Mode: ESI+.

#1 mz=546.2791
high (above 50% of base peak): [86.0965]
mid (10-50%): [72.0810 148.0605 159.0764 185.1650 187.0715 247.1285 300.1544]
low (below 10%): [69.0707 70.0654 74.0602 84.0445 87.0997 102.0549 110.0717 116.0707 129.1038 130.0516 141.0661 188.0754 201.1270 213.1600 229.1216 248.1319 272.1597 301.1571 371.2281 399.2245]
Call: Likely formula C23H39N5O10 ([M+H]+, ion C23H40N5O10+). Class: Carboxylic acids and derivatives. Retention 100 s.
Candidates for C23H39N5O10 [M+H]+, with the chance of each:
13% CCC(C)C(NC(=O)C(CCC(=O)O)NC(=O)CN)C(=O)NC(C(=O)NC(CCC(=O)O)C(=O)O)C(C)C (in silico)
87% something else
Peaks:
300.1544: C13H22N3O5+
272.1597: C12H22N3O4+
247.1285: C10H19N2O5+
213.1600: C11H21N2O2+
187.0715: C7H11N2O4+
185.1650: C10H21N2O+
159.0764: C6H11N2O3+
148.0605: C5H10NO4+
141.0661: C6H9N2O2+
102.0549: C4H8NO2+
86.0965: C5H12N+
72.0810: C4H10N+
70.0654: C4H8N+

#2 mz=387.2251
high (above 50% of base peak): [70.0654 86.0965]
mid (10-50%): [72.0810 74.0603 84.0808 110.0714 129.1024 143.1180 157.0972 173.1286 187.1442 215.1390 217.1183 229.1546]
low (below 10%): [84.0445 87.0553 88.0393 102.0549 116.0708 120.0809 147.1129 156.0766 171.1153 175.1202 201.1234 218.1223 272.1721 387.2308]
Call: Likely formula C17H30N4O6 ([M+H]+, ion C17H31N4O6+). Class: Polypeptides. Retention 97 s.
Candidates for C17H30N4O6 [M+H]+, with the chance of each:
7% CCC(C)C(NC(=O)CN)C(=O)N1CCCC1C(=O)NC(C(=O)O)C(C)O (in silico)
3% CC(C)CC(NC(=O)CN)C(=O)N1CCCC1C(=O)NC(C(=O)O)C(C)O (in silico)
90% something else
Peaks:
229.1546: C11H21N2O3+
217.1183: C9H17N2O4+
215.1390: C10H19N2O3+
201.1234: C9H17N2O3+
187.1442: C9H19N2O2+
173.1286: C8H17N2O2+
157.0972: C7H13N2O2+
156.0766: C6H10N3O2+
147.1129: C6H15N2O2+
143.1180: C7H15N2O+
129.1024: C6H13N2O+
120.0809: C8H10N+
116.0708: C5H10NO2+
110.0714: C5H8N3+
102.0549: C4H8NO2+
88.0393: C3H6NO2+
87.0553: C3H7N2O+
86.0965: C5H12N+
84.0808: C5H10N+
84.0445: C4H6NO+
74.0603: C3H8NO+
72.0810: C4H10N+
70.0654: C4H8N+

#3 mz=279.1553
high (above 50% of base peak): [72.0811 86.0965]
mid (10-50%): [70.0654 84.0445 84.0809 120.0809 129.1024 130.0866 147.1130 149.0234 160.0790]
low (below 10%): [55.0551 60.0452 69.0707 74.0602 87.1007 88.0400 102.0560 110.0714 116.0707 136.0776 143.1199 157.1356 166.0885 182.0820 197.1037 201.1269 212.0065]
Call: Composition C11H23N2O6+; not identified further. Another ion of the same compound would help confirm this. Retention 88 s.
Peaks:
182.0820: C9H12NO3+ (C2H11NO3 lost)
149.0234: C8H5O3+
147.1130: C6H15N2O2+
130.0866: C6H12NO2+
129.1024: C6H13N2O+
120.0809: C8H10N+
116.0707: C5H10NO2+
102.0560: C4H8NO2+
88.0400: C3H6NO2+
86.0965: C5H12N+
84.0809: C5H10N+
84.0445: C4H6NO+
74.0602: C3H8NO+
72.0811: C4H10N+
70.0654: C4H8N+
69.0707: C5H9+
60.0452: C2H6NO+
55.0551: C4H7+

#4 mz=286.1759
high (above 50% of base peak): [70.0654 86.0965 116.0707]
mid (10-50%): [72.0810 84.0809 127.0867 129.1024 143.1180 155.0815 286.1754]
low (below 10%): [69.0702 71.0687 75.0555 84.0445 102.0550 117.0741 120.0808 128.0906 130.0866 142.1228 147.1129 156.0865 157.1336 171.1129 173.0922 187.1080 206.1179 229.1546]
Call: Likely formula C13H23N3O4 ([M+H]+, ion C13H24N3O4+). Retention 91 s.
Candidates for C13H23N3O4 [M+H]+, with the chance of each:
15% Gly-Pro-Ile, CCC(C)C(NC(=O)C1CCCN1C(=O)CN)C(=O)O
10% Gly-Pro-Leu, CC(C)CC(NC(=O)C1CCCN1C(=O)CN)C(=O)O
75% something else
Peaks:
286.1754: C13H24N3O4+ (precursor)
229.1546: C11H21N2O3+ (C2H3NO lost)
187.1080: C8H15N2O3+ (C5H9NO lost)
173.0922: C7H13N2O3+
171.1129: C8H15N2O2+
155.0815: C7H11N2O2+
147.1129: C6H15N2O2+
143.1180: C7H15N2O+
142.1228: C8H16NO+
130.0866: C6H12NO2+
129.1024: C6H13N2O+
127.0867: C6H11N2O+
116.0707: C5H10NO2+
102.0550: C4H8NO2+
86.0965: C5H12N+
84.0809: C5H10N+
84.0445: C4H6NO+
72.0810: C4H10N+
70.0654: C4H8N+

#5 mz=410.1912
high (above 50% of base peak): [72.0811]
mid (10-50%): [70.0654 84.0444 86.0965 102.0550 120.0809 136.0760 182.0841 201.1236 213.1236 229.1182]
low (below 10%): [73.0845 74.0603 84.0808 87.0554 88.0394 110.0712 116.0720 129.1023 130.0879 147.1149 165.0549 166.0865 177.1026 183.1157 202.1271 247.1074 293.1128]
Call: Likely formula C19H27N3O7 ([M+H]+, ion C19H28N3O7+). Retention 96 s.
Candidates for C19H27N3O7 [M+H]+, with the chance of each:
48% Val-Glu-Tyr, CC(C)C(N)C(=O)NC(CCC(=O)O)C(=O)NC(Cc1ccc(O)cc1)C(=O)O
8% Glu-Val-Tyr, CC(C)C(NC(=O)C(N)CCC(=O)O)C(=O)NC(Cc1ccc(O)cc1)C(=O)O
44% something else
Peaks:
293.1128: C14H17N2O5+
247.1074: C13H15N2O3+
229.1182: C10H17N2O4+
213.1236: C10H17N2O3+
201.1236: C9H17N2O3+
182.0841: C12H10N2+•
177.1026: C10H13N2O+
166.0865: C9H12NO2+
165.0549: C9H9O3+
136.0760: C8H10NO+
129.1023: C6H13N2O+
120.0809: C8H10N+
110.0712: C5H8N3+
102.0550: C4H8NO2+
88.0394: C3H6NO2+
87.0554: C3H7N2O+
86.0965: C5H12N+
84.0808: C5H10N+
84.0444: C4H6NO+
74.0603: C3H8NO+
72.0811: C4H10N+
70.0654: C4H8N+

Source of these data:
Species: Mus musculus
MS platform: Q-Exactive
Preparation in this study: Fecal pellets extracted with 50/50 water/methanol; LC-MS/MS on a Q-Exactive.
Latitude and longitude as deposited: 32.84 N, 117.26 W
Material: feces
Dose: 4 weeks
Cage: 9
Time: collection 2
Setting: In chamber
Medium: high-fat diet
Extract: 50/50 water/methanol
Treatment: intermittent hypoxia (IHH)
Genotype: LDLR knockout
Project: Mouse Fecal Metabolites
Accession: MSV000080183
